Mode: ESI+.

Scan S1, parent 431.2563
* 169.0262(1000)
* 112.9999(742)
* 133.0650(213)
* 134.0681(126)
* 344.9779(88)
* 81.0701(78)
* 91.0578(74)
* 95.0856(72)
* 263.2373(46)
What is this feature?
Composition C22H40O6P+; not identified further. This ion alone may not settle the call. It comes off at 5.2 min.
Fragment ions: 81.0701 C6H9+; 95.0856 C7H11+; 112.9999 CH6O4P+; 133.0650 C9H9O+; 169.0262 C4H10O5P+; 263.2373 C18H31O+

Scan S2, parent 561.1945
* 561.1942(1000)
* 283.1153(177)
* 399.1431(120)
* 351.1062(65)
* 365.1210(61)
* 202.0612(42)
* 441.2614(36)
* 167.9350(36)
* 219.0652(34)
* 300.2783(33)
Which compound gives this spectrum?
Ion C26H34NaO12+, likely [M+Na]+ of C26H34O12; structure open. It comes off at 2.0 min.
Possible structures for C26H34O12 [M+Na]+ (probability): Citrusin A, COc1cc(C=CCO)ccc1OC(CO)C(O)c1ccc(OC2OC(CO)C(O)C(O)C2O)c(OC)c1 45%; COc1ccc(C=CCO)cc1OC(CO)C(O)c1ccc(OC2OC(CO)C(O)C(O)C2O)c(OC)c1 5%; COc1cc(C(O)C(COC2OC(CO)C(O)C(O)C2O)Oc2ccc(C=CCO)cc2OC)ccc1O 3%; something else 47%
Fragment ions: 202.0612 C10H11NaO3+•; 219.0652 C12H11O4+; 283.1153 C12H20NaO6+; 351.1062 C15H20NaO8+; 365.1210 C16H22NaO8+; 561.1942 C26H34NaO12+ (precursor)

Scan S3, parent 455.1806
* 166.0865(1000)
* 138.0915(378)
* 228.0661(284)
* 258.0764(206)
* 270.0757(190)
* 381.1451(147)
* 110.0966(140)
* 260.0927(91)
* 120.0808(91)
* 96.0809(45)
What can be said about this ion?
Ion C24H27N2O7+, likely [M+H]+ of C24H26N2O7; structure open. Class: Quinolines and derivatives. It comes off at 3.4 min.
Fragment ions: 96.0809 C6H10N+; 110.0966 C7H12N+; 120.0808 C8H10N+; 138.0915 C8H12NO+; 166.0865 C9H12NO2+; 228.0661 C13H10NO3+; 258.0764 C14H12NO4+; 260.0927 C14H14NO4+; 270.0757 C15H12NO4+; 381.1451 C21H21N2O5+

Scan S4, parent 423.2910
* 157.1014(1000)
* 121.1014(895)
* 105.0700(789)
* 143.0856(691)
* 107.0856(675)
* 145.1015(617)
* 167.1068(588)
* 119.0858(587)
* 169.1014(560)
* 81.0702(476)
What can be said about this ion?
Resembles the [M+H]+ spectrum of Drospirenone (CC12CCC(=O)C=C1C1CC1C1C2CCC2(C)C1C1CC1C21CCC(=O)O1, m/z 367.2268); the precursor differs by +C4H8. Formula C28H38O3, [M+H]+. The link is tentative. It comes off at 5.2 min.
Fragment ions: 105.0700 C8H9+; 107.0856 C8H11+; 119.0858 C9H11+; 121.1014 C9H13+; 143.0856 C11H11+; 145.1015 C11H13+; 157.1014 C12H13+; 167.1068 C10H15O2+; 169.1014 C13H13+

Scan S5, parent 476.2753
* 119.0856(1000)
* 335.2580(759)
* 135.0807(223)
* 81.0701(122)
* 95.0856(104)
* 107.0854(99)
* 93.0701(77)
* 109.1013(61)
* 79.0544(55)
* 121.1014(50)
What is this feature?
Composition C23H43NO7P+; not identified further. Class: Glycerophospholipids. It comes off at 4.8 min.
Fragment ions: 79.0544 C6H7+; 81.0701 C6H9+; 93.0701 C7H9+; 95.0856 C7H11+; 107.0854 C8H11+; 109.1013 C8H13+; 119.0856 C9H11+; 121.1014 C9H13+; 135.0807 C9H11O+; 335.2580 C21H35O3+

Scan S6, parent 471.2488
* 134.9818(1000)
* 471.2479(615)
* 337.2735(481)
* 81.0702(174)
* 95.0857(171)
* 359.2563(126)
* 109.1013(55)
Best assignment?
Ion C22H41NaO7P+, likely [M+Na]+ of C22H41O7P; structure open. Class: Glycerophospholipids. It comes off at 5.2 min.
Possible structures for C22H41O7P [M+Na]+ (probability): CCCCCC=CCC=CCCCCCCCC(=O)OCC(O)COP(=O)(O)OC 43%; CCCCCC=CCC=CCCCCCCCC(=O)OC(CO)COP(=O)(O)OC (in silico) 6%; something else 51%
Fragment ions: 81.0702 C6H9+; 95.0857 C7H11+; 109.1013 C8H13+; 134.9818 CH5NaO4P+; 337.2735 C21H37O3+; 359.2563 C21H36NaO3+; 471.2479 C22H41NaO7P+ (precursor)

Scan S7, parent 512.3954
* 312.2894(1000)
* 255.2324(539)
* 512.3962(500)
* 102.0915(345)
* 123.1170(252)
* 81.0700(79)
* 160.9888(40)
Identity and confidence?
Ion formula probably C29H54NO6+. It comes off at 5.3 min.
Fragment ions: 81.0700 C6H9+; 102.0915 C5H12NO+; 123.1170 C9H15+; 255.2324 C16H31O2+; 312.2894 C19H38NO2+; 512.3962 C29H54NO6+ (precursor)

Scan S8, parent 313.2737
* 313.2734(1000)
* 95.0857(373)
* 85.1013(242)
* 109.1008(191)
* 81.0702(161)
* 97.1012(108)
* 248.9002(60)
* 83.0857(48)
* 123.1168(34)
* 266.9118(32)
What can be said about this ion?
Composition C19H37O3+; not identified further. It comes off at 5.1 min.
Fragment ions: 81.0702 C6H9+; 83.0857 C6H11+; 85.1013 C6H13+; 95.0857 C7H11+; 97.1012 C7H13+; 109.1008 C8H13+; 123.1168 C9H15+; 313.2734 C19H37O3+ (precursor)

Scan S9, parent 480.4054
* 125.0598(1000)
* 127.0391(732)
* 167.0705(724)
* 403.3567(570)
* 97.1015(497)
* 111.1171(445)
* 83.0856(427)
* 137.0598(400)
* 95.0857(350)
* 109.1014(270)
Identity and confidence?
Ion C29H54NO4+, likely [M+NH4]+ of C29H50O4; structure open. It comes off at 6.2 min.
Possible structures for C29H50O4 [M+NH4]+ (probability): Alpha-Tocospiro A, CC(=O)C1(O)C(C)=C(C)C(=O)C12CCC(C)(CCCC(C)CCCC(C)CCCC(C)C)O2 34%; something else 66%
Fragment ions: 83.0856 C6H11+; 95.0857 C7H11+; 97.1015 C7H13+; 109.1014 C8H13+; 111.1171 C8H15+; 125.0598 C7H9O2+; 127.0391 C6H7O3+; 137.0598 C8H9O2+; 167.0705 C9H11O3+; 403.3567 C27H47O2+

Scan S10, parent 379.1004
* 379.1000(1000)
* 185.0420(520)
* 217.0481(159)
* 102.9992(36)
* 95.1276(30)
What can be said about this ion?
Ion C16H20NaO9+, likely [M+Na]+ of C16H20O9; structure open. It comes off at 1.9 min.
Possible structures for C16H20O9 [M+Na]+ (probability): COc1cc(C=CC(=O)O)ccc1OC1OC(CO)C(O)C(O)C1O 30%; Gentiopicroside, C=CC1C2=CCOC(=O)C2=COC1OC1OC(CO)C(O)C(O)C1O 17%; COc1ccc(C=CC(=O)O)cc1OC1OC(CO)C(O)C(O)C1O 11%; COc1ccc(C=CC(=O)O)c(OC2OC(CO)C(O)C(O)C2O)c1 5%; something else 37%
Fragment ions: 185.0420 C6H10NaO5+; 217.0481 C10H10NaO4+; 379.1000 C16H20NaO9+ (precursor)

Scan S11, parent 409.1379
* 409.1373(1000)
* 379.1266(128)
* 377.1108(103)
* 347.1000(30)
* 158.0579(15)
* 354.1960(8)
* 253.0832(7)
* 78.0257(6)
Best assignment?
Ion C20H22N2NaO6+, likely [M+Na]+ of C20H22N2O6; structure open. It comes off at 3.4 min.
Fragment ions: 158.0579 C8H9NNaO+; 347.1000 C18H16N2NaO4+; 377.1108 C19H18N2NaO5+; 379.1266 C19H20N2NaO5+; 409.1373 C20H22N2NaO6+ (precursor)

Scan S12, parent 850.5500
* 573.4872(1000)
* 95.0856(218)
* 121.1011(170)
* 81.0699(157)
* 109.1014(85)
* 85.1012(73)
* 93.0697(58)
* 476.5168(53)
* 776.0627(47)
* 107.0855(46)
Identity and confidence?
Ion C43H81NO13P+, likely [M+NH4]+ of C43H77O13P; structure open. It comes off at 7.7 min.
Fragment ions: 81.0699 C6H9+; 85.1012 C6H13+; 93.0697 C7H9+; 95.0856 C7H11+; 107.0855 C8H11+; 109.1014 C8H13+; 121.1011 C9H13+; 573.4872 C37H65O4+

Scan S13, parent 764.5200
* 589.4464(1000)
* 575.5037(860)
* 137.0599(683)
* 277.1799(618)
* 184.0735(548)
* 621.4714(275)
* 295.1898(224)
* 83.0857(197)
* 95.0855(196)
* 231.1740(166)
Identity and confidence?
Level 4: C43H75NO8P+. It comes off at 5.6 min.
Fragment ions: 83.0857 C6H11+; 95.0855 C7H11+; 137.0599 C8H9O2+; 184.0735 C5H15NO4P+; 231.1740 C16H23O+; 277.1799 C17H25O3+; 295.1898 C17H27O4+; 575.5037 C37H67O4+

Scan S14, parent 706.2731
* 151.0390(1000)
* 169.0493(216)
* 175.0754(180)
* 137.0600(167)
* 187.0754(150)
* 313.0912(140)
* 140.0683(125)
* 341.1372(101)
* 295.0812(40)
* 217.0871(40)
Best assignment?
Ion C34H44NO15+, likely [M+NH4]+ of C34H40O15; structure open. Class: Lignan glycosides. It comes off at 2.7 min.
Possible structures for C34H40O15 [M+NH4]+ (probability): COc1cc(C(=O)OCC2OC(Oc3ccc(C4OCC(C(O)c5ccc(O)c(OC)c5)C4CO)cc3OC)C(O)C(O)C2O)ccc1O (in silico) 9%; COc1cc(C(=O)OCC2OC(Oc3ccc(C(O)C4COC(c5ccc(O)c(OC)c5)C4CO)cc3OC)C(O)C(O)C2O)ccc1O (in silico) 7%; something else 84%
Fragment ions: 137.0600 C8H9O2+; 151.0390 C8H7O3+; 169.0493 C8H9O4+; 175.0754 C11H11O2+; 187.0754 C12H11O2+; 217.0871 C13H13O3+; 295.0812 C14H15O7+; 313.0912 C14H17O8+

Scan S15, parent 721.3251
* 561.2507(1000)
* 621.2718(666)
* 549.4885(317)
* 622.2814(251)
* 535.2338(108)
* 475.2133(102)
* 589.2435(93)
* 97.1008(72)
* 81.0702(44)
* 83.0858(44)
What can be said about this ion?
Ion C41H45N4O8+, likely [M+H]+ of C41H44N4O8; structure open. Class: Tetrapyrroles and derivatives. It comes off at 5.6 min.
Fragment ions: 81.0702 C6H9+; 83.0858 C6H11+; 97.1008 C7H13+; 589.2435 C35H33N4O5+; 621.2718 C36H37N4O6+; 622.2814 C38H40NO7+

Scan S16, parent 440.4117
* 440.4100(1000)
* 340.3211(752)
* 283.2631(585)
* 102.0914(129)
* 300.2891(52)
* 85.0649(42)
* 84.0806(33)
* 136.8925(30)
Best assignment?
Ion C27H54NO3+, likely [M+H]+ of C27H53NO3; structure open. Class: Fatty Acyls. It comes off at 5.7 min.
Possible structures for C27H53NO3 [M+H]+ (probability): CCCCCCCCCCCCCCCC(=O)OCCN1C(C)(C)CC(O)CC1(C)C (in silico) 20%; something else 80%
Fragment ions: 84.0806 C5H10N+; 85.0649 C5H9O+; 102.0914 C5H12NO+; 283.2631 C18H35O2+; 300.2891 C18H38NO2+; 340.3211 C21H42NO2+; 440.4100 C27H54NO3+ (precursor)

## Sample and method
Sample origin: Cucumis melo (melon)
Mass spectrometer: Q Exactive
Study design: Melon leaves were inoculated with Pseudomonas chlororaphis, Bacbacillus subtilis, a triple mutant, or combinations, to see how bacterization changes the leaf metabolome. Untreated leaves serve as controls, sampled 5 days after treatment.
Material: leaves
Treatment: Pseudomonas chlororaphis 1606 alone
Time: 5 days
Title: bacterized leaves
